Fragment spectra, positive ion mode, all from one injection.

{"id": "S1", "selected_ion_mz": 130.0861, "precursor_charge": "1+", "ms2": [[60.056, 999], [71.061, 350], [84.045, 124, "C4H6NO+"], [84.081, 31], [85.051, 223], [88.087, 197], [90.055, 63, "C3H8NO2+"], [113.082, 107]]}
Annotation: Ion C6H12NO2+, likely [M+H]+ of C6H11NO2; structure open. Likely class: Carboxylic acids and derivatives. Estimated probability 0.90. Observed at 0.2 min.
Possible structures for C6H11NO2 [M+H]+ (probability): Pipecolic acid, O=C(O)C1CCCCN1 15%; cycloleucine, NC1(C(=O)O)CCCC1 8%; not listed 77%

{"id": "S2", "selected_ion_mz": 162.1122, "precursor_charge": "1+", "ms2": [[60.081, 183, "C3H10N+"], [61.085, 7], [62.982, 11], [85.029, 54, "C4H5O2+"], [102.092, 57, "C5H12NO+"], [103.039, 244, "C4H7O3+"], [104.043, 12], [120.003, 16], [162.112, 999, "C7H16NO3+ (precursor)"]]}
Annotation: The ion is C7H16NO3+. Estimated probability 1.00. Observed at 0.3 min.

{"id": "S3", "selected_ion_mz": 169.0581, "precursor_charge": "1+", "ms2": [[83.061, 35], [84.045, 34], [96.069, 246], [97.076, 120], [100.112, 75], [109.076, 444], [123.055, 108], [124.037, 48, "C4H7NNaO2+"], [124.087, 756], [124.112, 35], [125.071, 129], [125.107, 86], [126.030, 61], [126.103, 174], [128.019, 27], [130.050, 34], [140.131, 27], [141.041, 134], [147.025, 45], [150.055, 23], [151.048, 999, "C5H8N2NaO2+"], [152.009, 56], [152.032, 413, "C5H7NNaO3+"], [152.051, 68], [153.035, 24], [153.066, 22], [169.058, 114, "C5H10N2NaO3+ (precursor)"]]}
Annotation: C5H10N2O3, seen as [M+Na]+; assigned to Glutamine, NC(=O)CCC(N)C(=O)O. Likely class: Carboxylic acids and derivatives. Estimated probability 0.93. Observed at 0.3 min.
Possible structures for C5H10N2O3 [M+Na]+ (probability): Glutamine, NC(=O)CCC(N)C(=O)O 93%; not listed 7%

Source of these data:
Organism: Homo sapiens
Acquired on: Q Exactive
Material: blood plasma
Dataset: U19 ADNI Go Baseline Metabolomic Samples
